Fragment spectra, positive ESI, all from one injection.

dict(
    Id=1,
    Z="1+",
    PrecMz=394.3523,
    ms2=[(195.123,1000,"C8H19O5+ (C13H29N lost)"),(377.328,641,"C21H45O5+ (NH3 lost)"),(394.355,415,"C21H48NO5+ precursor"),(133.086,207),(89.061,194),(177.111,71),(151.095,43),(107.071,15)]
)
Likely formula C21H44O5 ([M+NH4]+, ion C21H48NO5+). Class: Organooxygen compounds. It comes off at 2.1 min.
Chance of each structure for C21H44O5 [M+NH4]+: 2-[2-[2-(2-tridecoxyethoxy)ethoxy]ethoxy]ethanol, CCCCCCCCCCCCCOCCOCCOCCOCCO: 26%; 2-[2-[2-[2-(11-methyldodecoxy)ethoxy]ethoxy]ethoxy]ethanol, CC(C)CCCCCCCCCCOCCOCCOCCOCCO: 3%; something else: 71%

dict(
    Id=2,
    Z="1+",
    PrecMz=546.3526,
    ms2=[(546.353,1000,"C26H54NNaO7P+ precursor"),(487.280,940,"C23H45NaO7P+ (C3H9N lost)"),(104.107,121,"C5H14NO+"),(341.306,112,"C21H41O3+"),(146.982,65,"C2H5NaO4P+"),(443.255,25,"C21H41NaO6P+ (C5H13NO lost)"),(544.616,17),(86.097,17)]
)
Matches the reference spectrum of LPC 18:0: C26H54NO7P, ion [M+Na]+. Branching and the place of the chain on the backbone are not determined. Class: lysophosphatidylcholine. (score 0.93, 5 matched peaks). It comes off at 2.3 min.

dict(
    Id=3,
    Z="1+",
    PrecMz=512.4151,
    ms2=[(512.416,1000,"C26H58NO8+ precursor"),(327.202,654,"C14H31O8+ (C12H27N lost)"),(133.085,173,"C6H13O3+"),(495.390,162,"C26H55O8+ (NH3 lost)"),(89.061,82,"C4H9O2+"),(177.112,80,"C8H17O4+"),(283.176,25),(221.138,25),(239.149,21),(309.191,9),(510.791,8),(195.123,8)]
)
Likely formula C26H54O8 ([M+NH4]+, ion C26H58NO8+). Class: Organooxygen compounds. It comes off at 1.6 min.
Chance of each structure for C26H54O8 [M+NH4]+: Dodecylheptaglycol, CCCCCCCCCCCCOCCOCCOCCOCCOCCOCCOCCO: 14%; CCCCCCCCCCC(C)OCCOCCOCCOCCOCCOCCOCCO (in silico): 7%; CCCCCCCC(CCCC)OCCOCCOCCOCCOCCOCCOCCO: 6%; something else: 73%

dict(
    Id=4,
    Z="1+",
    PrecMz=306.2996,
    ms2=[(107.071,1000,"C4H11O3+ (C13H29N lost)"),(289.274,745,"C17H37O3+ (NH3 lost)"),(89.061,396),(306.301,285,"C17H40NO3+ precursor"),(88.113,80),(219.171,49),(289.307,43),(71.086,39),(113.062,38),(203.148,33),(57.071,28),(85.103,20),(219.189,18),(164.048,16)]
)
Likely formula C17H36O3 ([M+NH4]+, ion C17H40NO3+). Class: Organooxygen compounds. It comes off at 2.3 min.
Chance of each structure for C17H36O3 [M+NH4]+: 2-(2-tridecoxyethoxy)ethanol, CCCCCCCCCCCCCOCCOCCO: 44%; 2-[2-(11-methyldodecoxy)ethoxy]ethanol, CC(C)CCCCCCCCCCOCCOCCO: 3%; something else: 53%

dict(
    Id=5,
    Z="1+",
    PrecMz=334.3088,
    ms2=[(334.310,1000,"C22H40NO+ precursor"),(317.286,665,"C22H37O+ (NH3 lost)"),(95.085,113,"C7H11+"),(109.101,100,"C8H13+"),(299.269,94),(135.115,69),(81.070,63,"C6H9+"),(289.289,58,"C21H37+ (CH3NO lost)"),(107.081,48),(159.117,48,"C12H15+ (C10H25NO lost)"),(145.111,46),(317.192,46),(261.219,45),(119.084,39)]
)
Ion formula C22H40NO+; adduct and structure open. It comes off at 3.3 min.

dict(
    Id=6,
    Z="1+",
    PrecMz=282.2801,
    ms2=[(282.281,1000,"C18H36NO+ precursor"),(265.254,132,"C18H33O+ (NH3 lost)"),(247.241,106,"C18H31+ (H2O + NH3 lost)"),(69.072,52),(83.086,42,"C6H11+ (C12H25NO lost)"),(135.116,38),(97.102,33,"C7H13+ (C11H23NO lost)"),(95.087,32,"C7H11+ (C11H25NO lost)"),(163.146,31),(240.272,28),(57.072,25),(55.057,24),(121.100,22,"C9H13+ (C9H23NO lost)"),(177.165,21)]
)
Ion formula C18H36NO+; adduct and structure open. Class: Fatty Acyls. It comes off at 2.7 min.

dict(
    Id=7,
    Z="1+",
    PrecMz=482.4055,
    ms2=[(482.404,1000,"C25H56NO7+ precursor"),(283.175,945,"C12H27O7+ (C13H29N lost)"),(465.379,386,"C25H53O7+ (NH3 lost)"),(133.086,248),(89.060,150),(177.111,145),(239.148,39,"C10H23O6+"),(195.122,34),(221.139,17),(265.163,10)]
)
Likely formula C25H52O7 ([M+NH4]+, ion C25H56NO7+). Class: Organooxygen compounds. It comes off at 2.1 min.
Chance of each structure for C25H52O7 [M+NH4]+: CCCCCCCCCCCCCOCCOCCOCCOCCOCCOCCO: 22%; CCCCCCCCCCCC(C)OCCOCCOCCOCCOCCOCCO (in silico): 10%; something else: 68%

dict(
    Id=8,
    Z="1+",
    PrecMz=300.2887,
    ms2=[(283.264,1000,"C18H35O2+ (NH3 lost)"),(265.254,462,"C18H33O+ (H2O + NH3 lost)"),(247.243,319,"C18H31+ (2 H2O + NH3 lost)"),(300.292,182,"C18H38NO2+ precursor"),(121.102,108,"C9H13+ (C9H25NO2 lost)"),(135.116,95,"C10H15+ (C8H23NO2 lost)"),(139.112,80,"C9H15O+ (C9H23NO lost)"),(177.163,72),(283.180,70),(199.172,63),(163.145,62),(149.130,59),(213.184,57,"C13H25O2+ (C5H13N lost)"),(167.144,56)]
)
Ion formula C18H38NO2+; adduct and structure open. It comes off at 3.1 min.

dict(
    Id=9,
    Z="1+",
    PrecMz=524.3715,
    ms2=[(184.073,1000,"C5H15NO4P+"),(524.369,812,"C26H55NO7P+ precursor"),(506.360,149,"C26H53NO6P+ (H2O lost)"),(124.999,62),(86.097,32,"C5H12N+"),(341.305,15),(522.702,13),(104.107,11,"C5H14NO+"),(166.063,10)]
)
C26H54NO7P, seen as [M+H]+: LPC 18:0. Compound class: lysophosphatidylcholine. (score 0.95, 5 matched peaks). It comes off at 2.1 min.

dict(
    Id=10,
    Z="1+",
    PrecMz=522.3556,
    ms2=[(522.355,1000,"C26H53NO7P+ precursor"),(504.345,588,"C26H51NO6P+ (H2O lost)"),(184.073,539,"C5H15NO4P+"),(104.107,172,"C5H14NO+"),(339.290,88,"C21H39O3+ (C5H14NO4P lost)"),(125.000,74,"C2H6O4P+"),(258.110,48,"C8H21NO6P+"),(520.695,46),(86.097,46,"C5H12N+"),(445.272,43,"C23H42O6P+ (C3H11NO lost)"),(166.063,32,"C5H13NO3P+"),(60.083,16),(163.016,8)]
)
Level 3: LPC 18:1 | C26H52NO7P | [M+H]+. It comes off at 1.7 min.

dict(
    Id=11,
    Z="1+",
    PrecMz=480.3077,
    ms2=[(480.309,1000,"C23H47NO7P+ precursor"),(339.289,593,"C21H39O3+ (C2H8NO4P lost)"),(462.297,185,"C23H45NO6P+ (H2O lost)"),(308.296,69,"C20H38NO+ (C3H9O6P lost)"),(419.255,46,"C21H40O6P+ (C2H7NO lost)"),(427.358,37),(104.107,26),(240.099,25,"C8H19NO5P+"),(216.063,19),(181.023,19),(184.075,19),(166.065,16),(265.252,15),(125.000,15)]
)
Lipid: LPE 18:1 (C23H46NO7P, [M+H]+). The chain is known only by its carbons and double bonds. It comes off at 1.8 min.

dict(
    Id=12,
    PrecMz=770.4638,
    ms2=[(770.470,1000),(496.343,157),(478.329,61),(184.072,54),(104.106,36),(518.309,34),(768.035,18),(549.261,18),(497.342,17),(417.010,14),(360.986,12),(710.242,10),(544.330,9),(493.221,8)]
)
No confident match or formula. It comes off at 1.6 min.

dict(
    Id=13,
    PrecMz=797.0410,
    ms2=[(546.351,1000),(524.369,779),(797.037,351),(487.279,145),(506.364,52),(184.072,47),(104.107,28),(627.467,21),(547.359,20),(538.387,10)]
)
No confident match or formula. It comes off at 2.3 min.

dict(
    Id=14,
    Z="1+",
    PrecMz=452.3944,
    ms2=[(239.150,1000,"C10H23O6+"),(452.395,900,"C24H54NO6+ precursor"),(435.370,545,"C24H51O6+ (NH3 lost)"),(133.086,255),(89.061,146),(177.112,68),(195.123,37),(151.098,26)]
)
Likely formula C24H50O6 ([M+NH4]+, ion C24H54NO6+). Class: Organooxygen compounds. It comes off at 2.6 min.
Chance of each structure for C24H50O6 [M+NH4]+: CCCCCCCCCCCCCCOCCOCCOCCOCCOCCO: 43%; CCCCCCCCCCCCC(C)OCCOCCOCCOCCOCCO (in silico): 5%; something else: 52%

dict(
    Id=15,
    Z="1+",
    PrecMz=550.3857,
    ms2=[(550.387,1000,"C28H57NO7P+ precursor"),(184.073,247,"C5H15NO4P+"),(532.377,137,"C28H55NO6P+ (H2O lost)"),(104.108,55,"C5H14NO+"),(533.279,39),(367.320,12,"C23H43O3+ (C5H14NO4P lost)"),(124.999,12,"C2H6O4P+"),(258.110,8),(86.097,8),(473.304,6),(548.634,6),(119.085,6)]
)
Lipid: LPC 20:1 (C28H56NO7P, [M+H]+). It comes off at 2.5 min.

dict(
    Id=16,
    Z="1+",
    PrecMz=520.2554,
    ms2=[(503.231,1000,"C28H36KN2O4+ (NH3 lost)"),(377.091,950,"C19H18KN2O4+ (C9H21N lost)"),(433.154,404,"C23H26KN2O4+ (C5H13N lost)"),(321.030,295,"C15H10KN2O4+ (C13H29N lost)"),(184.072,102),(147.019,84),(459.218,50),(502.329,46),(447.170,41,"C24H28KN2O4+ (C4H11N lost)"),(241.062,26),(175.017,19),(104.106,17),(223.053,12)]
)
Level 4: C28H39N3O4 | [M+K]+. It comes off at 2.5 min.

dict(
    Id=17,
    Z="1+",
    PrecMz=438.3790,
    ms2=[(239.149,1000,"C10H23O6+ (C13H29N lost)"),(438.379,742,"C23H52NO6+ precursor"),(421.353,528,"C23H49O6+ (NH3 lost)"),(133.086,265),(89.060,164),(177.111,75),(195.123,34),(151.096,25),(378.202,14),(221.139,10)]
)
Likely formula C23H48O6 ([M+NH4]+, ion C23H52NO6+). Class: Organooxygen compounds. It comes off at 2.1 min.
Chance of each structure for C23H48O6 [M+NH4]+: 2-[2-[2-[2-(2-tridecoxyethoxy)ethoxy]ethoxy]ethoxy]ethanol, CCCCCCCCCCCCCOCCOCCOCCOCCOCCO: 20%; CCCCCCCCCCCC(C)OCCOCCOCCOCCOCCO (in silico): 8%; CC(C)CC(C)CCCC(C)CCOCCOCCOCCOCCOCCO: 3%; something else: 69%

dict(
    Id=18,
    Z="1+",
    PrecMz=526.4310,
    ms2=[(526.430,1000,"C27H60NO8+ precursor"),(327.201,815,"C14H31O8+ (C13H29N lost)"),(133.086,235),(509.405,194,"C27H57O8+ (NH3 lost)"),(177.111,117),(89.060,100),(283.174,40,"C12H27O7+"),(221.137,34),(239.148,31),(309.193,10),(524.750,9),(195.121,9)]
)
Likely formula C27H56O8 ([M+NH4]+, ion C27H60NO8+). Class: Organooxygen compounds. It comes off at 1.9 min.

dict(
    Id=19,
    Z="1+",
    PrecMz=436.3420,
    ms2=[(436.341,1000,"C26H46NO4+ precursor"),(391.284,715,"C24H39O4+ (C2H7N lost)"),(149.022,633,"C8H5O3+"),(167.033,118,"C8H7O4+"),(279.159,99,"C16H23O4+ (C10H23N lost)"),(261.149,47),(113.133,35,"C8H17+"),(71.085,25),(57.071,17),(121.030,10),(88.112,9)]
)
Likely formula C26H42O4 ([M+NH4]+, ion C26H46NO4+). Class: Benzene and substituted derivatives. It comes off at 3.4 min.

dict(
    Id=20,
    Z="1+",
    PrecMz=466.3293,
    ms2=[(466.330,1000,"C23H49NO6P+ precursor"),(294.315,279,"C20H40N+ (C3H9O6P lost)"),(312.327,134,"C20H42NO+ (C3H7O5P lost)"),(448.318,123,"C23H47NO5P+ (H2O lost)"),(392.291,30,"C20H43NO4P+ (C3H6O2 lost)"),(423.288,15,"C21H44O6P+ (C2H5N lost)"),(155.010,9),(239.150,5)]
)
Likely formula C23H48NO6P ([M+H]+, ion C23H49NO6P+). Class: Glycerophospholipids. It comes off at 2.8 min.

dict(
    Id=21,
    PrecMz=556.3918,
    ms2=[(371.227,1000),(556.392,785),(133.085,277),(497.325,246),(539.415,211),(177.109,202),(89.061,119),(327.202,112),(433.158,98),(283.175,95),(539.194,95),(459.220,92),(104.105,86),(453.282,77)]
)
Unassigned. It comes off at 2.5 min.

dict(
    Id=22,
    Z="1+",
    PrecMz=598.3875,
    ms2=[(598.386,1000,"C32H57NO7P+ precursor"),(511.362,188),(184.072,128),(538.284,114),(104.108,43,"C5H14NO+"),(581.254,39),(510.369,37,"C29H53NO4P+ (C3H4O3 lost)"),(88.113,32,"C5H14N+"),(453.181,30),(581.238,29),(538.327,24,"C29H49NO6P+ (C3H8O lost)"),(581.464,22),(506.283,19),(185.074,18)]
)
[M+H]+ of LPC 24:5, C32H56NO7P (rule-based lipid annotation). It comes off at 2.1 min.

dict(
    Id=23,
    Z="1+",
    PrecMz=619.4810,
    ms2=[(619.482,1000,"C33H68N2O6P+ precursor"),(184.074,541,"C5H15NO4P+"),(88.112,174,"C5H14N+"),(89.117,31),(310.310,24,"C20H40NO+"),(559.242,16),(499.179,12),(124.997,10),(559.205,10),(601.478,10),(617.422,9),(166.061,6)]
)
Fragments are those of a sphingomyelin. Mass fits SM 28:1;O2, C33H67N2O6P, as [M+H]+. Only the total of carbons and double bonds is known. It comes off at 3.6 min.

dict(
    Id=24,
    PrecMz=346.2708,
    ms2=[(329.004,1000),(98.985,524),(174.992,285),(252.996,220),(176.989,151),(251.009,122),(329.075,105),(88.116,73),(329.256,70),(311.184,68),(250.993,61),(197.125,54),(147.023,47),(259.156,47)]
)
No confident match or formula. It comes off at 1.6 min.

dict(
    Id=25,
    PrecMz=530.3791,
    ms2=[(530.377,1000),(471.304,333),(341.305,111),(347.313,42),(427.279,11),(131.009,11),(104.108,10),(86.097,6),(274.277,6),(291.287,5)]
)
No annotation. It comes off at 2.2 min.

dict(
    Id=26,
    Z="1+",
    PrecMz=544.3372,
    ms2=[(544.336,1000,"C26H52NNaO7P+ precursor"),(485.263,938,"C23H43NaO7P+ (C3H9N lost)"),(104.108,123,"C5H14NO+"),(339.290,92),(146.981,63,"C2H5NaO4P+"),(441.237,25),(542.604,20),(184.073,18),(86.097,16)]
)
Likely formula C26H52NO7P ([M+Na]+, ion C26H52NNaO7P+). Class: Glycerophospholipids. It comes off at 1.8 min.

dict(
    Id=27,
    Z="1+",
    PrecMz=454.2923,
    ms2=[(454.293,1000,"C21H45NO7P+ precursor"),(313.274,773,"C19H37O3+ (C2H8NO4P lost)"),(436.282,257,"C21H43NO6P+ (H2O lost)"),(393.239,63,"C19H38O6P+ (C2H7NO lost)"),(282.279,59,"C18H36NO+ (C3H9O6P lost)"),(155.009,18),(62.062,11),(216.062,11),(257.247,9),(312.284,9),(239.238,8)]
)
lysophosphatidylethanolamine; LPE 16:0; C21H44NO7P; [M+H]+. It comes off at 1.6 min.

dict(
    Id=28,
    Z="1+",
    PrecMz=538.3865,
    ms2=[(538.387,1000,"C27H57NO7P+ precursor"),(184.073,211,"C5H15NO4P+"),(520.376,104,"C27H55NO6P+ (H2O lost)"),(104.107,45,"C5H14NO+"),(355.321,13,"C22H43O3+ (C5H14NO4P lost)"),(124.999,10,"C2H6O4P+"),(86.097,7),(536.672,7),(258.110,6),(461.305,5)]
)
LPC 19:0, C27H56NO7P, [M+H]+; lysophosphatidylcholine by its class-specific fragments. It comes off at 2.8 min.

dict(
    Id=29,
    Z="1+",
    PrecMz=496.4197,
    ms2=[(496.420,1000,"C26H58NO7+ precursor"),(283.175,859,"C12H27O7+"),(479.395,330,"C26H55O7+ (NH3 lost)"),(133.085,205),(89.061,126),(177.111,117),(184.073,41),(239.149,37,"C10H23O6+"),(195.122,29),(478.330,15),(221.137,13)]
)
Likely formula C26H54O7 ([M+NH4]+, ion C26H58NO7+). Class: Organooxygen compounds. It comes off at 2.5 min.
Chance of each structure for C26H54O7 [M+NH4]+: 3,6,9,12,15,18-Hexaoxadotriacontan-1-ol, CCCCCCCCCCCCCCOCCOCCOCCOCCOCCOCCO: 30%; CCCCCCCCCCCCC(C)OCCOCCOCCOCCOCCOCCO (in silico): 7%; something else: 63%

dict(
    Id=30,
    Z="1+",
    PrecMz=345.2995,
    ms2=[(327.290,1000,"C20H39O3+ (H2O lost)"),(345.301,305,"C20H41O4+ precursor"),(253.252,229,"C17H33O+ (C3H8O3 lost)"),(328.083,89),(57.073,66),(95.085,66,"C7H11+"),(271.264,57,"C17H35O2+ (C3H6O2 lost)"),(71.087,54,"C5H11+"),(85.102,37),(109.101,36),(81.071,34),(123.116,28),(83.085,27),(235.240,23)]
)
Ion formula C20H41O4+; adduct and structure open. Class: Glycerolipids. It comes off at 3.1 min.

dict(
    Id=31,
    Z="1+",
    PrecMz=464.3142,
    ms2=[(464.313,1000,"C23H47NO6P+ precursor"),(88.112,238,"C5H14N+"),(292.298,175),(310.311,138,"C20H40NO+ (C3H7O5P lost)"),(446.305,136,"C23H45NO5P+ (H2O lost)"),(390.274,23,"C20H41NO4P+ (C3H6O2 lost)"),(447.115,17),(182.197,9),(447.233,8),(421.282,8),(391.167,8),(70.069,7),(171.136,7),(142.030,7)]
)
Lipid LPE O-18:2 (C23H46NO6P, [M+H]+); chains and positions are not fixed. It comes off at 2.1 min.

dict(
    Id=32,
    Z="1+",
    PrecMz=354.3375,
    ms2=[(354.338,1000,"C22H44NO2+ precursor"),(336.328,429,"C22H42NO+ (H2O lost)"),(319.297,374,"C22H39O+ (H2O + NH3 lost)"),(337.308,253,"C22H41O2+ (NH3 lost)"),(228.198,135),(301.289,96,"C22H37+ (2 H2O + NH3 lost)"),(212.199,94),(81.072,71),(83.088,70),(95.086,60,"C7H11+"),(97.103,59),(161.135,57),(135.117,52,"C10H15+"),(175.146,50)]
)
Ion formula C22H44NO2+; adduct and structure open. It comes off at 2.6 min.

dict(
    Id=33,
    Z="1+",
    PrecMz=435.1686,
    ms2=[(435.171,1000,"C19H33O7P2+ precursor"),(229.002,474,"C5H11O6P2+"),(183.042,205),(165.031,149,"C5H10O4P+"),(379.106,89,"C15H25O7P2+ (C4H8 lost)"),(117.011,75),(147.019,55),(417.165,31),(361.094,18),(83.051,13),(82.991,13),(352.193,12),(198.990,11),(159.018,10)]
)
Likely formula C19H32O7P2 ([M+H]+, ion C19H33O7P2+). Class: Benzene and substituted derivatives. It comes off at 1.8 min.
Chance of each structure for C19H32O7P2 [M+H]+: CC(C)(C)c1ccc(OP2OCC(CO)(COP(O)O)CO2)c(C(C)(C)C)c1 (in silico): 20%; something else: 80%

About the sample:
Source: Rattus norvegicus
Study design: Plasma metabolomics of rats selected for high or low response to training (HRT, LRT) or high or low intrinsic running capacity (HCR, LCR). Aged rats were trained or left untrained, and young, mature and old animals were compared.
Time: 14 week of age
Sex: Male
Strain: low capacity runner (LCR)
Method: RP LC-QTOF
Material: plasma
Treatment: untrained control
Dataset: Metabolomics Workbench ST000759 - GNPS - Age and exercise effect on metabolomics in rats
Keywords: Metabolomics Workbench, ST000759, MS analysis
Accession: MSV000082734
